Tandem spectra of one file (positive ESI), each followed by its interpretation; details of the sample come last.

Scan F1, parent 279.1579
Masse 55.0544 Int. 7 <C4H7+>, Masse 57.0702 Int. 38 <C4H9+>, Masse 65.0406 Int. 7, Masse 69.0470 Int. 3, Masse 69.0698 Int. 11 <C5H9+>, Masse 81.0693 Int. 13 <C6H9+ (loss of C10H14O4)>, Masse 83.0875 Int. 7, Masse 91.0573 Int. 5, Masse 93.0326 Int. 4, Masse 94.0780 Int. 10, Masse 95.0872 Int. 10, Masse 99.0764 Int. 5, Masse 100.1124 Int. 6, Masse 105.0441 Int. 6, Masse 109.1094 Int. 8, Masse 121.0273 Int. 17 <C7H5O2+ (loss of C9H18O2)>, Masse 121.0414 Int. 6, Masse 122.0510 Int. 4, Masse 125.0134 Int. 4, Masse 126.0866 Int. 6, Masse 133.0952 Int. 12, Masse 135.1155 Int. 5 <C10H15+ (loss of C6H8O4)>, Masse 136.0626 Int. 4, Masse 137.1312 Int. 9 <C10H17+ (loss of C6H6O4)>, Masse 142.1218 Int. 5, Masse 146.8943 Int. 5, Masse 149.0231 Int. 100 <C8H5O3+ (loss of C8H18O)>, Masse 149.0442 Int. 6, Masse 150.0262 Int. 14, Masse 161.1312 Int. 6 <C12H17+ (loss of C4H6O4)>, Masse 165.1602 Int. 5, Masse 171.0407 Int. 4, Masse 173.0501 Int. 5, Masse 178.9246 Int. 3, Masse 185.0499 Int. 4, Masse 199.0222 Int. 8
What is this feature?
Likely formula C16H22O4 ([M+H]+, ion C16H23O4+). Likely class: Benzene and substituted derivatives. Confidence 0.91. tR 20.3 min.

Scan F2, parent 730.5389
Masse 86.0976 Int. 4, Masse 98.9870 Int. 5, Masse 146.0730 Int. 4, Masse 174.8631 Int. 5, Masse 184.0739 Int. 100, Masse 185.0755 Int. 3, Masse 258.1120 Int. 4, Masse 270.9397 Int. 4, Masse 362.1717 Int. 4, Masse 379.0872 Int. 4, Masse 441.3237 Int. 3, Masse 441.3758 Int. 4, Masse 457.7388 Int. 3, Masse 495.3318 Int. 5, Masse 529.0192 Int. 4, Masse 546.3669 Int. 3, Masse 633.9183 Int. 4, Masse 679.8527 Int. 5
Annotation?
Lipid: PC 32:2 (C40H76NO8P, [M+H]+). tR 20.4 min.

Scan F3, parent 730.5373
Masse 86.0948 Int. 10, Masse 121.0995 Int. 5, Masse 123.1169 Int. 3, Masse 124.9990 Int. 5 <C2H6O4P+>, Masse 151.1441 Int. 5, Masse 184.0732 Int. 100 <C5H15NO4P+>, Masse 185.0746 Int. 4, Masse 186.0786 Int. 5, Masse 195.2103 Int. 2, Masse 325.2752 Int. 4, Masse 367.0378 Int. 4, Masse 373.0560 Int. 3, Masse 433.2428 Int. 3, Masse 479.8716 Int. 3, Masse 524.8755 Int. 2, Masse 589.5189 Int. 6 <C38H69O4+ (loss of C2H8NO4P)>, Masse 701.8459 Int. 9, Masse 730.5407 Int. 12 <precursor>
Which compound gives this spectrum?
The ion is C40H77NO8P+. Confidence 1.00. tR 20.8 min.

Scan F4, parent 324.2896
Masse 62.0604 Int. 100 <C2H8NO+>, Masse 67.0548 Int. 8 <C5H7+>, Masse 69.0692 Int. 6 <C5H9+>, Masse 81.0690 Int. 11 <C6H9+>, Masse 81.0817 Int. 7, Masse 84.0970 Int. 6, Masse 105.0722 Int. 12, Masse 109.1002 Int. 6 <C8H13+>, Masse 115.8625 Int. 5, Masse 130.0857 Int. 7 <C6H12NO2+ (loss of C14H26)>, Masse 133.1077 Int. 6, Masse 137.1425 Int. 7, Masse 144.1006 Int. 14 <C7H14NO2+ (loss of C13H24)>, Masse 151.1491 Int. 6, Masse 173.0954 Int. 4, Masse 263.2343 Int. 4 <C18H31O+ (loss of C2H7NO)>, Masse 273.1276 Int. 5, Masse 306.2841 Int. 6, Masse 307.2888 Int. 8
Annotation?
Level 3: NAE 18:2 | C20H37NO2 | [M+H]+. tR 21.4 min.

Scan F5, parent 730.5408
Masse 71.0759 Int. 3, Masse 86.0958 Int. 11 <C5H12N+>, Masse 107.0474 Int. 3, Masse 109.0977 Int. 4, Masse 124.9974 Int. 3, Masse 184.0724 Int. 100 <C5H15NO4P+>, Masse 185.0760 Int. 10, Masse 311.2606 Int. 3, Masse 349.1033 Int. 3, Masse 405.0666 Int. 2, Masse 411.8914 Int. 4, Masse 478.3240 Int. 3, Masse 493.1902 Int. 2, Masse 589.4890 Int. 3, Masse 730.5438 Int. 8 <precursor>
Identity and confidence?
Likely formula C40H76NO8P ([M+H]+, ion C40H77NO8P+). Likely class: Glycerophospholipids. Confidence 0.94. tR 22.1 min.

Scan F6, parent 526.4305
Masse 45.0327 Int. 14 <C2H5O+>, Masse 57.0700 Int. 14 <C4H9+>, Masse 72.0434 Int. 7, Masse 89.0597 Int. 78, Masse 95.0835 Int. 13, Masse 129.0929 Int. 12, Masse 133.0853 Int. 31, Masse 136.0342 Int. 14, Masse 141.9885 Int. 10, Masse 177.1110 Int. 29, Masse 181.9933 Int. 6, Masse 221.1381 Int. 11, Masse 226.1507 Int. 10, Masse 239.1446 Int. 5, Masse 259.9286 Int. 9, Masse 271.2559 Int. 10, Masse 283.1767 Int. 6, Masse 297.2555 Int. 6, Masse 310.1938 Int. 11, Masse 327.2006 Int. 100 <C14H31O8+ (loss of C13H29N)>, Masse 328.1804 Int. 11, Masse 328.2063 Int. 27, Masse 328.2433 Int. 10, Masse 328.8737 Int. 7, Masse 331.0022 Int. 7, Masse 340.2952 Int. 5, Masse 379.2203 Int. 12, Masse 422.7002 Int. 9, Masse 445.0879 Int. 10, Masse 509.3969 Int. 11, Masse 526.4307 Int. 20 <precursor>
Best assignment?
Likely formula C27H56O8 ([M+NH4]+, ion C27H60NO8+). Confidence 0.90. tR 23.0 min.
Candidates for C27H56O8 [M+NH4]+, with the chance of each: CCCCCCCCCCCC(C)OCCOCCOCCOCCOCCOCCOCCO (in silico), p=7%; CCCCCCCCCCCCCOCCOCCOCCOCCOCCOCCOCCO, p=7%; not listed, p=86%

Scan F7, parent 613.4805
Masse 67.0539 Int. 7 <C5H7+>, Masse 69.0707 Int. 4 <C5H9+>, Masse 81.0690 Int. 18 <C6H9+>, Masse 83.0854 Int. 6 <C6H11+>, Masse 91.0507 Int. 4, Masse 93.0686 Int. 7 <C7H9+>, Masse 95.0852 Int. 28 <C7H11+>, Masse 97.1010 Int. 7 <C7H13+>, Masse 105.0685 Int. 9 <C8H9+>, Masse 107.0847 Int. 8 <C8H11+>, Masse 109.1003 Int. 22 <C8H13+>, Masse 119.0861 Int. 11 <C9H11+>, Masse 121.1005 Int. 9 <C9H13+>, Masse 123.1163 Int. 15 <C9H15+>, Masse 133.0858 Int. 5, Masse 135.1158 Int. 18 <C10H15+>, Masse 137.1313 Int. 6 <C10H17+>, Masse 143.0846 Int. 4 <C11H11+>, Masse 147.1144 Int. 15, Masse 149.1303 Int. 7, Masse 159.1156 Int. 9 <C12H15+>, Masse 161.1338 Int. 8, Masse 173.1326 Int. 20 <C13H17+>, Masse 175.1465 Int. 8 <C13H19+>, Masse 187.1470 Int. 7 <C14H19+>, Masse 189.1616 Int. 8, Masse 201.1638 Int. 10 <C15H21+>, Masse 203.1438 Int. 4 <C14H19O+>, Masse 259.2039 Int. 7 <C18H27O+>, Masse 261.2225 Int. 11 <C18H29O+>, Masse 333.2479 Int. 5, Masse 335.2588 Int. 12 <C21H35O3+>, Masse 337.2753 Int. 7 <C21H37O3+>, Masse 369.3151 Int. 5 <C26H41O+>, Masse 595.4740 Int. 5 <C39H63O4+ (loss of H2O)>, Masse 613.4833 Int. 100 <precursor>
What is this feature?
The ion is C39H65O5+. Likely class: Glycerolipids. Confidence 0.99. tR 23.8 min.

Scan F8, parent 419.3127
Masse 57.0696 Int. 22 <C4H9+>, Masse 69.0574 Int. 7, Masse 71.0854 Int. 40 <C5H11+>, Masse 75.9343 Int. 9, Masse 83.0843 Int. 10 <C6H11+>, Masse 84.0871 Int. 8, Masse 85.0470 Int. 8, Masse 85.1015 Int. 13 <C6H13+>, Masse 91.0389 Int. 8 <C3H7O3+>, Masse 93.0691 Int. 8 <C7H9+>, Masse 95.0844 Int. 11 <C7H11+>, Masse 106.0731 Int. 8, Masse 121.1035 Int. 6, Masse 123.1161 Int. 10 <C9H15+>, Masse 127.1493 Int. 18, Masse 132.9581 Int. 8, Masse 135.9711 Int. 10, Masse 144.9921 Int. 14, Masse 147.1185 Int. 8, Masse 147.9429 Int. 6, Masse 149.0224 Int. 100 <C8H5O3+>, Masse 150.0290 Int. 7, Masse 151.0729 Int. 17, Masse 166.9629 Int. 8, Masse 168.9989 Int. 6, Masse 171.1164 Int. 9 <C13H15+>, Masse 179.9636 Int. 8, Masse 187.0053 Int. 10, Masse 190.9876 Int. 10, Masse 205.0984 Int. 9, Masse 233.0400 Int. 10, Masse 289.0877 Int. 8, Masse 313.0350 Int. 8, Masse 315.0866 Int. 11, Masse 361.2505 Int. 11, Masse 419.3139 Int. 7 <precursor>
Annotation?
The ion is C26H43O4+. Confidence 0.99. tR 23.9 min.

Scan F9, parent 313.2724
Masse 55.0541 Int. 6 <C4H7+>, Masse 55.9004 Int. 2, Masse 57.0333 Int. 41 <C3H5O+>, Masse 57.0698 Int. 100 <C4H9+>, Masse 58.0744 Int. 3, Masse 67.0552 Int. 7 <C5H7+>, Masse 69.0707 Int. 6 <C5H9+>, Masse 71.0854 Int. 39 <C5H11+>, Masse 72.0890 Int. 2, Masse 75.0431 Int. 3, Masse 81.0694 Int. 11 <C6H9+>, Masse 83.0859 Int. 13 <C6H11+>, Masse 85.1008 Int. 16 <C6H13+>, Masse 86.1033 Int. 2, Masse 89.0616 Int. 3, Masse 95.0847 Int. 8 <C7H11+>, Masse 95.1005 Int. 3, Masse 97.0996 Int. 5, Masse 99.1158 Int. 3, Masse 109.1011 Int. 6 <C8H13+>, Masse 113.1327 Int. 6 <C8H17+>, Masse 123.1161 Int. 4, Masse 173.1506 Int. 2, Masse 257.2474 Int. 5 <C16H33O2+ (loss of C3H4O)>, Masse 313.2747 Int. 21 <precursor>
Annotation?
The ion is C19H37O3+. Likely class: Glycerolipids. Confidence 1.00. tR 24.1 min.

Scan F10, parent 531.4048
Masse 57.0712 Int. 4, Masse 71.0852 Int. 26 <C5H11+>, Masse 73.0281 Int. 9 <C3H5O2+>, Masse 74.0300 Int. 6, Masse 85.0993 Int. 6, Masse 92.1071 Int. 5, Masse 97.1019 Int. 7 <C7H13+>, Masse 99.1165 Int. 6 <C7H15+>, Masse 104.9999 Int. 100 <C3H5O2S+>, Masse 106.0047 Int. 6, Masse 111.1155 Int. 11 <C8H15+>, Masse 113.1323 Int. 6 <C8H17+>, Masse 115.0193 Int. 5, Masse 119.0853 Int. 8 <C9H11+>, Masse 121.0659 Int. 4, Masse 123.0113 Int. 9 <C3H7O3S+>, Masse 123.1164 Int. 4 <C9H15+>, Masse 125.1363 Int. 8, Masse 133.0620 Int. 4, Masse 134.0679 Int. 4, Masse 159.0114 Int. 7 <C6H7O3S+>, Masse 169.1930 Int. 13, Masse 177.0578 Int. 4 <C7H13O3S+>, Masse 199.1096 Int. 5 <C14H15O+>, Masse 241.2205 Int. 7, Masse 266.9959 Int. 4, Masse 273.2008 Int. 7, Masse 274.8959 Int. 4, Masse 275.1890 Int. 7, Masse 291.1925 Int. 12 <C18H27O3+>, Masse 345.2078 Int. 14 <C18H33O4S+ (loss of C12H26O)>, Masse 345.3540 Int. 4, Masse 476.6913 Int. 5, Masse 504.5228 Int. 4, Masse 515.4727 Int. 5, Masse 531.4046 Int. 21 <precursor>
Which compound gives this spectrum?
Likely formula C30H58O5S ([M+H]+, ion C30H59O5S+). Confidence 0.92. tR 25.3 min.
Candidates for C30H58O5S [M+H]+, with the chance of each: Didodecyl 3,3'-sulphinylbispropionate, CCCCCCCCCCCCOC(=O)CC[S+]([O-])CCC(=O)OCCCCCCCCCCCC, p=30%; CCCCCCCCCCCCOC(=O)CCSCCC(=O)OCCCCCCC(O)CCCCC, p=4%; CCCCCCCCCCCCOC(=O)CCSCC(O)C(=O)OCCCCCCCCCCCC, p=3%; CCCCCCCCCCCCOC(=O)CCSCCC(=O)OCCCCCCCCCCCCO (in silico), p=3%; not listed, p=60%

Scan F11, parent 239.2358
Masse 55.0550 Int. 18 <C4H7+ (loss of C12H24O)>, Masse 57.0702 Int. 100 <C4H9+ (loss of C12H22O)>, Masse 58.0725 Int. 5, Masse 67.0536 Int. 18 <C5H7+ (loss of C11H24O)>, Masse 69.0705 Int. 3, Masse 71.0855 Int. 43 <C5H11+ (loss of C11H20O)>, Masse 72.0469 Int. 5, Masse 72.0903 Int. 5, Masse 77.0610 Int. 3, Masse 81.0686 Int. 13 <C6H9+ (loss of C10H22O)>, Masse 81.0859 Int. 5, Masse 83.0747 Int. 7, Masse 83.0856 Int. 7 <C6H11+ (loss of C10H20O)>, Masse 85.1012 Int. 18 <C6H13+ (loss of C10H18O)>, Masse 89.0577 Int. 3, Masse 91.0523 Int. 7, Masse 94.0780 Int. 6, Masse 95.0605 Int. 10, Masse 95.0843 Int. 19 <C7H11+ (loss of C9H20O)>, Masse 97.1012 Int. 5 <C7H13+ (loss of C9H18O)>, Masse 105.0342 Int. 2, Masse 105.0682 Int. 5, Masse 109.0997 Int. 14 <C8H13+ (loss of C8H18O)>, Masse 136.0816 Int. 2, Masse 191.0025 Int. 4, Masse 221.1649 Int. 2
Identity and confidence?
The ion is C16H31O+. Likely class: Fatty Acyls. Confidence 1.00. tR 25.4 min.

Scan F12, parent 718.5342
Masse 57.0698 Int. 11 <C4H9+>, Masse 71.0844 Int. 23 <C5H11+>, Masse 81.0694 Int. 25 <C6H9+>, Masse 83.0855 Int. 6 <C6H11+>, Masse 85.0999 Int. 19 <C6H13+>, Masse 93.0697 Int. 6 <C7H9+>, Masse 105.0671 Int. 11, Masse 109.1007 Int. 5 <C8H13+>, Masse 111.1165 Int. 9 <C8H15+>, Masse 116.0524 Int. 7, Masse 123.1156 Int. 6 <C9H15+>, Masse 124.0169 Int. 6, Masse 127.1456 Int. 7, Masse 135.1195 Int. 7, Masse 137.1349 Int. 5, Masse 151.1454 Int. 6, Masse 155.0082 Int. 5, Masse 163.1478 Int. 7 <C12H19+>, Masse 166.0877 Int. 6, Masse 177.1077 Int. 6, Masse 206.2024 Int. 5, Masse 239.2372 Int. 21 <C16H31O+>, Masse 240.2418 Int. 5, Masse 247.2379 Int. 9, Masse 276.1335 Int. 6 <C12H23NO4P+>, Masse 282.2723 Int. 6, Masse 308.2946 Int. 16 <C20H38NO+>, Masse 309.3032 Int. 8, Masse 314.2903 Int. 7, Masse 339.2869 Int. 5 <C21H39O3+>, Masse 378.1223 Int. 7, Masse 459.2115 Int. 5, Masse 491.4318 Int. 9, Masse 550.3211 Int. 6, Masse 577.5206 Int. 100 <C37H69O4+ (loss of C2H8NO4P)>, Masse 578.5167 Int. 27
Annotation?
[M+H]+ of PE 34:1, C39H76NO8P (rule-based lipid annotation). tR 25.5 min.

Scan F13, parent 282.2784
Masse 55.0539 Int. 34 <C4H7+>, Masse 57.0699 Int. 100 <C4H9+>, Masse 69.0684 Int. 43, Masse 70.0744 Int. 11, Masse 71.0857 Int. 38 <C5H11+>, Masse 79.0551 Int. 10 <C6H7+>, Masse 81.0705 Int. 11 <C6H9+>, Masse 83.0847 Int. 12 <C6H11+ (loss of C12H25NO)>, Masse 91.0514 Int. 11, Masse 93.0693 Int. 9 <C7H9+ (loss of C11H27NO)>, Masse 95.0857 Int. 13 <C7H11+ (loss of C11H25NO)>, Masse 97.0644 Int. 17 <C6H9O+ (loss of C12H27N)>, Masse 97.0990 Int. 21, Masse 100.0756 Int. 20 <C5H10NO+ (loss of C13H26)>, Masse 109.1003 Int. 12 <C8H13+ (loss of C10H23NO)>, Masse 111.0766 Int. 9, Masse 111.1180 Int. 8, Masse 114.0928 Int. 7, Masse 119.0695 Int. 17, Masse 121.0975 Int. 16, Masse 123.1141 Int. 7, Masse 126.1060 Int. 10, Masse 129.1261 Int. 11 <C8H17O+ (loss of C10H19N)>, Masse 138.9110 Int. 12, Masse 148.0247 Int. 7, Masse 148.1687 Int. 8, Masse 154.1296 Int. 9, Masse 161.9666 Int. 8, Masse 162.8070 Int. 11, Masse 165.0667 Int. 8, Masse 177.1206 Int. 8, Masse 177.1705 Int. 8, Masse 207.0794 Int. 11, Masse 229.0516 Int. 8, Masse 239.9569 Int. 6, Masse 282.2786 Int. 17 <precursor>
What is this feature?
The ion is C18H36NO+. Confidence 1.00. tR 25.8 min.

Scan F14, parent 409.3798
Masse 45.0330 Int. 11, Masse 57.0702 Int. 15 <C4H9+>, Masse 69.0701 Int. 26 <C5H9+>, Masse 81.0695 Int. 100 <C6H9+>, Masse 83.0879 Int. 14, Masse 93.0685 Int. 11 <C7H9+>, Masse 95.0846 Int. 66 <C7H11+>, Masse 97.1014 Int. 12 <C7H13+>, Masse 99.0618 Int. 20, Masse 101.0398 Int. 10, Masse 107.0844 Int. 28 <C8H11+>, Masse 109.1008 Int. 63 <C8H13+>, Masse 119.0860 Int. 23 <C9H11+>, Masse 121.1017 Int. 12 <C9H13+>, Masse 123.1170 Int. 42 <C9H15+>, Masse 133.1020 Int. 14 <C10H13+>, Masse 137.1318 Int. 12 <C10H17+>, Masse 141.0723 Int. 12, Masse 147.1180 Int. 22, Masse 149.1341 Int. 36, Masse 163.1494 Int. 11, Masse 173.1337 Int. 13, Masse 175.1478 Int. 17 <C13H19+>, Masse 177.1660 Int. 30, Masse 179.1808 Int. 11, Masse 187.1494 Int. 17, Masse 195.1215 Int. 17, Masse 200.8704 Int. 11, Masse 216.1823 Int. 17, Masse 231.2097 Int. 26 <C17H27+ (loss of C13H22)>, Masse 243.2108 Int. 16 <C18H27+ (loss of C12H22)>, Masse 245.2295 Int. 13, Masse 259.2407 Int. 38 <C19H31+ (loss of C11H18)>, Masse 271.2388 Int. 16, Masse 353.3185 Int. 12 <C26H41+ (loss of C4H8)>, Masse 409.3835 Int. 41 <precursor>
What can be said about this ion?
The ion is C30H49+. Confidence 1.00. tR 26.0 min.

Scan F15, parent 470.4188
Masse 71.0851 Int. 3, Masse 88.0752 Int. 14 <C4H10NO+>, Masse 95.0919 Int. 2, Masse 106.0844 Int. 9, Masse 226.2137 Int. 3, Masse 227.2014 Int. 10 <C14H27O2+>, Masse 267.1968 Int. 2, Masse 270.2422 Int. 100 <C16H32NO2+>, Masse 271.2440 Int. 13, Masse 288.2503 Int. 9 <C16H34NO3+ (loss of C12H22O)>, Masse 289.2578 Int. 4, Masse 470.4156 Int. 3 <precursor>
Which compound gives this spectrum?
Likely formula C28H55NO4 ([M+H]+, ion C28H56NO4+). Likely class: Fatty Acyls. Confidence 0.94. tR 26.0 min.
Candidates for C28H55NO4 [M+H]+, with the chance of each: 2-[dodecanoyl(2-hydroxyethyl)amino]ethyl dodecanoate, CCCCCCCCCCCC(=O)OCCN(CCO)C(=O)CCCCCCCCCCC, p=43%; 2-(2-dodecanoyloxyethylamino)ethyl dodecanoate, CCCCCCCCCCCC(=O)OCCNCCOC(=O)CCCCCCCCCCC, p=8%; not listed, p=49%

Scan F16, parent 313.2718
Masse 55.0541 Int. 10 <C4H7+>, Masse 57.0335 Int. 16 <C3H5O+>, Masse 57.0702 Int. 100 <C4H9+>, Masse 67.0552 Int. 9 <C5H7+>, Masse 69.0714 Int. 14, Masse 71.0862 Int. 46 <C5H11+>, Masse 72.0893 Int. 5, Masse 79.0552 Int. 3, Masse 80.0539 Int. 6, Masse 81.0692 Int. 8 <C6H9+>, Masse 82.0740 Int. 5, Masse 83.0854 Int. 9 <C6H11+>, Masse 85.1018 Int. 25 <C6H13+>, Masse 93.0689 Int. 8 <C7H9+>, Masse 95.0851 Int. 9 <C7H11+>, Masse 96.0891 Int. 4, Masse 97.0998 Int. 4 <C7H13+>, Masse 99.0275 Int. 5, Masse 99.1144 Int. 4, Masse 103.0542 Int. 3, Masse 103.0749 Int. 5 <C5H11O2+>, Masse 109.1003 Int. 7 <C8H13+>, Masse 113.1347 Int. 4, Masse 116.0497 Int. 4, Masse 117.0335 Int. 4, Masse 117.0892 Int. 4, Masse 123.1143 Int. 4, Masse 125.1309 Int. 8 <C9H17+ (loss of C10H20O3)>, Masse 137.1294 Int. 4, Masse 139.1123 Int. 4, Masse 163.0814 Int. 4, Masse 164.0846 Int. 4, Masse 169.0877 Int. 4, Masse 240.2446 Int. 5, Masse 257.2527 Int. 5, Masse 313.2736 Int. 45 <precursor>
Identity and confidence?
The ion is C19H37O3+. Likely class: Glycerolipids. Confidence 1.00. tR 26.2 min.

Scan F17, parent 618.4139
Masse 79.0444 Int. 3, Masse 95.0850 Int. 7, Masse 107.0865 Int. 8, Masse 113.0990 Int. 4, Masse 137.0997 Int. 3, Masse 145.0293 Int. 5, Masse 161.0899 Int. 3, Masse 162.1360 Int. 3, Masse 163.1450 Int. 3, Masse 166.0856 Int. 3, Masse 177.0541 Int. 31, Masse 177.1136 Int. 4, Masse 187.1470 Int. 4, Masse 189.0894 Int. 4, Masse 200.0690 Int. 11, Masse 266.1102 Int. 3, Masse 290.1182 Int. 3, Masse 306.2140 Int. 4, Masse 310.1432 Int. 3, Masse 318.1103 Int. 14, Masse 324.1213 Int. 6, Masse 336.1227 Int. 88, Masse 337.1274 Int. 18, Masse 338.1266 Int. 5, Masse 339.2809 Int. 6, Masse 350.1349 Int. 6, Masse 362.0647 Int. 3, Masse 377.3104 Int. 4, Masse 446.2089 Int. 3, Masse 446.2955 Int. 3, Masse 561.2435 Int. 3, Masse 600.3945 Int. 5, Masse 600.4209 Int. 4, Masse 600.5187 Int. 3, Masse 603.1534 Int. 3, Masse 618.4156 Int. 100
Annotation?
No confident match or formula. tR 26.3 min.

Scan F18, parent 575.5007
Masse 57.0694 Int. 11 <C4H9+>, Masse 67.0543 Int. 25 <C5H7+>, Masse 69.0342 Int. 7 <C4H5O+>, Masse 71.0861 Int. 10 <C5H11+>, Masse 81.0700 Int. 23 <C6H9+>, Masse 83.0866 Int. 8, Masse 85.0642 Int. 5 <C5H9O+>, Masse 85.1007 Int. 7 <C6H13+>, Masse 91.0542 Int. 5 <C7H7+>, Masse 93.0700 Int. 17 <C7H9+>, Masse 95.0852 Int. 48 <C7H11+>, Masse 95.1062 Int. 4, Masse 97.1021 Int. 13 <C7H13+>, Masse 99.1169 Int. 8 <C7H15+>, Masse 107.0874 Int. 4, Masse 107.1094 Int. 5, Masse 109.1011 Int. 13 <C8H13+>, Masse 110.1055 Int. 5, Masse 113.1032 Int. 4, Masse 119.0870 Int. 5, Masse 123.1166 Int. 15 <C9H15+>, Masse 133.1021 Int. 6, Masse 135.1140 Int. 5, Masse 137.1308 Int. 8 <C10H17+>, Masse 145.0247 Int. 7, Masse 145.1021 Int. 6, Masse 149.1339 Int. 8, Masse 159.1173 Int. 4 <C12H15+>, Masse 161.1290 Int. 5, Masse 177.0541 Int. 7 <C10H9O3+>, Masse 200.9942 Int. 4, Masse 239.2374 Int. 17 <C16H31O+>, Masse 263.2356 Int. 7 <C18H31O+>, Masse 314.2757 Int. 4, Masse 331.2950 Int. 4, Masse 575.5023 Int. 100 <precursor>
Annotation?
Best ion formula, uncertain: C37H67O4+. Confidence 0.86. tR 26.3 min.

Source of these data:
Species: Nepenthes x ventrata
Instrument: Bruker Daltonics maXis series
Sample metadata: time: 72 h; material: pitcher tissue; treatment: untreated (no prey); extract: polar (methanol buffer); method: concentrated injection, positive mode
Data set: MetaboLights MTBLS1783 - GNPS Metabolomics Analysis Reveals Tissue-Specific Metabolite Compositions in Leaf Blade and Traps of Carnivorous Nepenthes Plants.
Keywords: GNPS Metabolomics MetaboLights
